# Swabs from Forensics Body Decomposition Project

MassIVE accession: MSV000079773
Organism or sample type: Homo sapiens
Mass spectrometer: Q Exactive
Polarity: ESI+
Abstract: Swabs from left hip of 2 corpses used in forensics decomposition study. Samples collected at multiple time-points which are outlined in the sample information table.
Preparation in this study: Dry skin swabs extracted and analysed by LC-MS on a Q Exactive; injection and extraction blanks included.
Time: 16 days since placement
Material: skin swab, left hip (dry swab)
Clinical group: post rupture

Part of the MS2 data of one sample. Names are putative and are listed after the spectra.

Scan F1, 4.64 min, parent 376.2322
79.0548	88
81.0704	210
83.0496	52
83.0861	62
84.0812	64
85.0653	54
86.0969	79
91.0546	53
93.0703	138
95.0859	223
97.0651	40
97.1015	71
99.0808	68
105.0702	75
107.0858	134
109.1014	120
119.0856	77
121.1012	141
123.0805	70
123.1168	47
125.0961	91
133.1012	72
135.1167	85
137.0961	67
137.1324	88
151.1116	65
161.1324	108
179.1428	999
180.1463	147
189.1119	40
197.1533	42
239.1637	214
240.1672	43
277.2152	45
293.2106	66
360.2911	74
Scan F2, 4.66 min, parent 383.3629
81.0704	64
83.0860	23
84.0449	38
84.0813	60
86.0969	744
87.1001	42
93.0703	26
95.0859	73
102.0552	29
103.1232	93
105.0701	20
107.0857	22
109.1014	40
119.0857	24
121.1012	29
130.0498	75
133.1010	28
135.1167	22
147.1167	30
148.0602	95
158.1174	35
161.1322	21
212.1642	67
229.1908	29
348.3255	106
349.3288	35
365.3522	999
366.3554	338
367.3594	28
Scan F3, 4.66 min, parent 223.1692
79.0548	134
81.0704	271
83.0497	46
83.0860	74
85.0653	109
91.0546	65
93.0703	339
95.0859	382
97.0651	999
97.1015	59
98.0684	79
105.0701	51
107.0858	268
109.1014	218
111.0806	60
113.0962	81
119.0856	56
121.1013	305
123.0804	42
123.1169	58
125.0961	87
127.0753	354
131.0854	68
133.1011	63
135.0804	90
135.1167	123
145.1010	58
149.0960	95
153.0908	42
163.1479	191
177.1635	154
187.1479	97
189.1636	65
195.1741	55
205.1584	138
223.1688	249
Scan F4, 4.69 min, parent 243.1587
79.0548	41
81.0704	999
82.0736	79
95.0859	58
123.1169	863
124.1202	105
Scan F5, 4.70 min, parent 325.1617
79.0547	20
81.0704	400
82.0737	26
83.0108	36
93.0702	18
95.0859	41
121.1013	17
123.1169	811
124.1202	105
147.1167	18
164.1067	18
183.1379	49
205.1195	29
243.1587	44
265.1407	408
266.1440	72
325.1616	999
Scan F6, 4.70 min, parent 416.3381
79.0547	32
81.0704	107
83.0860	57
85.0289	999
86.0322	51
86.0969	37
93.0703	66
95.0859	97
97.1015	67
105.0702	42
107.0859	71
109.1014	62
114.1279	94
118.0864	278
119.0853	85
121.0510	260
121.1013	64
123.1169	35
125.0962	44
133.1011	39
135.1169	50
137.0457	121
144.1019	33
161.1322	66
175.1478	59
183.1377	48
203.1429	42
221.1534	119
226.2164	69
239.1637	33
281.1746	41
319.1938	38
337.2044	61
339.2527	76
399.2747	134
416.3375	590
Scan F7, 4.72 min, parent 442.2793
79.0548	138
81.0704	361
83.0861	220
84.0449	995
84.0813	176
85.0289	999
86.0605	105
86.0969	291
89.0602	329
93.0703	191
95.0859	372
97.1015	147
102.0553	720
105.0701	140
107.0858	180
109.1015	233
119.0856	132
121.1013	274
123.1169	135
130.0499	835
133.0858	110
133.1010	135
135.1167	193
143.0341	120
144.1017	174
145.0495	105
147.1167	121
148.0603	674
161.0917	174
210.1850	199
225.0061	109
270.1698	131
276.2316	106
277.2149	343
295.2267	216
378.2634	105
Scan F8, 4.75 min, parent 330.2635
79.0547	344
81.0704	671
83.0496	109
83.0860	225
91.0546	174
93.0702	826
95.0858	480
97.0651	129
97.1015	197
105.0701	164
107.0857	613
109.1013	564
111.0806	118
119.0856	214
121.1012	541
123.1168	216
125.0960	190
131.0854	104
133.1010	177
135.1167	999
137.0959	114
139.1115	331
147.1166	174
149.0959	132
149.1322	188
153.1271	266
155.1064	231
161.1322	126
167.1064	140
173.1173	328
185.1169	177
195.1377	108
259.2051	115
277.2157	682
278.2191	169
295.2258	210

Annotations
F1 (376.2322): C18H34NO7+; most likely C18H30O7 as [M+NH4]+. No structure assigned.
Annotated peaks: m/z 79.0548 C6H7+; m/z 81.0704 C6H9+; m/z 83.0496 C5H7O+; m/z 83.0861 C6H11+; m/z 85.0653 C5H9O+; m/z 91.0546 C7H7+; m/z 93.0703 C7H9+; m/z 95.0859 C7H11+; m/z 97.0651 C6H9O+; m/z 97.1015 C7H13+; m/z 99.0808 C6H11O+; m/z 105.0702 C8H9+; m/z 107.0858 C8H11+; m/z 109.1014 C8H13+; m/z 119.0856 C9H11+; m/z 121.1012 C9H13+; m/z 123.0805 C8H11O+; m/z 123.1168 C9H15+; m/z 125.0961 C8H13O+; m/z 133.1012 C10H13+; m/z 135.1167 C10H15+; m/z 137.0961 C9H13O+; m/z 137.1324 C10H17+; m/z 151.1116 C10H15O+; m/z 161.1324 C12H17+; m/z 179.1428 C12H19O+; m/z 189.1119 C9H17O4+; m/z 197.1533 C12H21O2+; m/z 239.1637 C14H23O3+
F2 (383.3629): C23H47N2O2+; most likely C23H46N2O2 as [M+H]+. No structure assigned. Likely class: Fatty Acyls.
Annotated peaks: m/z 81.0704 C6H9+; m/z 84.0813 C5H10N+; m/z 86.0969 C5H12N+; m/z 95.0859 C7H11+; m/z 103.1232 C5H15N2+; m/z 212.1642 C12H22NO2+; m/z 348.3255 C23H42NO+ (loss of H2O + NH3); m/z 365.3522 C23H45N2O+ (loss of H2O)
F3 (223.1692): The ion is C14H23O2+.
Annotated peaks: m/z 79.0548 C6H7+; m/z 81.0704 C6H9+; m/z 83.0497 C5H7O+; m/z 83.0860 C6H11+; m/z 85.0653 C5H9O+; m/z 91.0546 C7H7+; m/z 93.0703 C7H9+; m/z 95.0859 C7H11+; m/z 97.0651 C6H9O+; m/z 97.1015 C7H13+; m/z 105.0701 C8H9+; m/z 107.0858 C8H11+; m/z 109.1014 C8H13+; m/z 111.0806 C7H11O+; m/z 113.0962 C7H13O+; m/z 119.0856 C9H11+; m/z 121.1013 C9H13+; m/z 123.0804 C8H11O+; m/z 123.1169 C9H15+; m/z 125.0961 C8H13O+ (loss of C6H10O); m/z 127.0753 C7H11O2+ (loss of C7H12); m/z 133.1011 C10H13+ (loss of C4H10O2); m/z 135.0804 C9H11O+ (loss of C5H12O); m/z 135.1167 C10H15+ (loss of C4H8O2); m/z 145.1010 C11H13+ (loss of C3H10O2); m/z 149.0960 C10H13O+ (loss of C4H10O); m/z 153.0908 C9H13O2+ (loss of C5H10); m/z 163.1479 C12H19+ (loss of C2H4O2); m/z 177.1635 C13H21+ (loss of CH2O2); m/z 187.1479 C14H19+ (loss of 2 H2O); m/z 195.1741 C13H23O+ (loss of CO); m/z 205.1584 C14H21O+ (loss of H2O); m/z 223.1688 C14H23O2+ precursor
F4 (243.1587): C13H23O4+; most likely C13H22O4 as [M+H]+. No structure assigned.
Annotated peaks: m/z 79.0548 C6H7+; m/z 81.0704 C6H9+; m/z 95.0859 C7H11+; m/z 123.1169 C9H15+
F5 (325.1617): C15H26NaO6+; most likely C15H26O6 as [M+Na]+. No structure assigned. Likely class: Carboxylic acids and derivatives.
Chance of each structure for C15H26O6 [M+Na]+: (3,6-diacetyloxy-2,4-dimethylheptyl) acetate, CC(=O)OCC(C)C(OC(C)=O)C(C)CC(C)OC(C)=O (0.05); [(3R,4S,6R)-4,6-diacetyloxy-7-methyloctan-3-yl] acetate, CCC(OC(C)=O)C(CC(OC(C)=O)C(C)C)OC(C)=O (0.04); CCCCCC(OC(C)=O)C(CCOC(C)=O)OC(C)=O (in silico) (0.03); other (0.88)
Annotated peaks: m/z 81.0704 C6H9+; m/z 83.0108 C2H4NaO2+; m/z 95.0859 C7H11+; m/z 123.1169 C9H15+; m/z 183.1379 C11H19O2+; m/z 243.1587 C13H23O4+ (loss of C2H3NaO2); m/z 265.1407 C13H22NaO4+ (loss of C2H4O2); m/z 325.1616 C15H26NaO6+ precursor
F6 (416.3381): Fragments are those of a acylcarnitine. Mass fits CAR 16:0;O, C23H45NO5, as [M+H]+. Only the carbons, unsaturation and extra oxygens of the chain are known.
Annotated peaks: m/z 81.0704 C6H9+; m/z 83.0860 C6H11+; m/z 85.0289 C4H5O2+; m/z 93.0703 C7H9+; m/z 95.0859 C7H11+; m/z 97.1015 C7H13+; m/z 105.0702 C8H9+; m/z 107.0859 C8H11+; m/z 109.1014 C8H13+; m/z 114.1279 C7H16N+; m/z 118.0864 C5H12NO2+; m/z 119.0853 C9H11+; m/z 121.1013 C9H13+; m/z 125.0962 C8H13O+; m/z 135.1169 C10H15+; m/z 161.1322 C12H17+; m/z 175.1478 C13H19+; m/z 183.1377 C11H19O2+; m/z 203.1429 C14H19O+; m/z 221.1534 C14H21O2+; m/z 226.2164 C14H28NO+; m/z 339.2527 C20H35O4+ (loss of C3H11NO); m/z 416.3375 C23H46NO5+ precursor
F7 (442.2793): The ion is C23H40NO7+. Likely class: Carboxylic acids and derivatives.
Annotated peaks: m/z 79.0548 C6H7+; m/z 81.0704 C6H9+; m/z 83.0861 C6H11+; m/z 84.0449 C4H6NO+; m/z 84.0813 C5H10N+; m/z 85.0289 C4H5O2+; m/z 86.0605 C4H8NO+; m/z 86.0969 C5H12N+; m/z 89.0602 C4H9O2+; m/z 93.0703 C7H9+; m/z 95.0859 C7H11+; m/z 97.1015 C7H13+; m/z 102.0553 C4H8NO2+; m/z 105.0701 C8H9+; m/z 107.0858 C8H11+; m/z 109.1015 C8H13+; m/z 119.0856 C9H11+; m/z 121.1013 C9H13+; m/z 123.1169 C9H15+; m/z 130.0499 C5H8NO3+; m/z 133.0858 C6H13O3+; m/z 133.1010 C10H13+; m/z 135.1167 C10H15+; m/z 143.0341 C6H7O4+; m/z 144.1017 C7H14NO2+; m/z 145.0495 C6H9O4+; m/z 147.1167 C11H15+; m/z 148.0603 C5H10NO4+; m/z 210.1850 C13H24NO+; m/z 270.1698 C14H24NO4+; m/z 276.2316 C18H30NO+; m/z 295.2267 C18H31O3+; m/z 378.2634 C22H36NO4+ (loss of CH2O2 + H2O)
F8 (330.2635): C18H36NO4+; most likely C18H32O4 as [M+NH4]+. No structure assigned.
Annotated peaks: m/z 79.0547 C6H7+; m/z 81.0704 C6H9+; m/z 83.0496 C5H7O+; m/z 83.0860 C6H11+; m/z 91.0546 C7H7+; m/z 93.0702 C7H9+; m/z 95.0858 C7H11+; m/z 97.0651 C6H9O+; m/z 97.1015 C7H13+; m/z 105.0701 C8H9+; m/z 107.0857 C8H11+; m/z 109.1013 C8H13+; m/z 111.0806 C7H11O+; m/z 119.0856 C9H11+; m/z 121.1012 C9H13+; m/z 123.1168 C9H15+; m/z 125.0960 C8H13O+; m/z 131.0854 C10H11+; m/z 133.1010 C10H13+; m/z 135.1167 C10H15+; m/z 137.0959 C9H13O+; m/z 139.1115 C9H15O+; m/z 147.1166 C11H15+; m/z 149.0959 C10H13O+; m/z 149.1322 C11H17+; m/z 153.1271 C10H17O+; m/z 155.1064 C9H15O2+; m/z 161.1322 C12H17+; m/z 167.1064 C10H15O2+; m/z 173.1173 C9H17O3+; m/z 185.1169 C10H17O3+; m/z 259.2051 C18H27O+ (loss of H9NO3); m/z 277.2157 C18H29O2+ (loss of 2 H2O + NH3); m/z 295.2258 C18H31O3+ (loss of H2O + NH3)
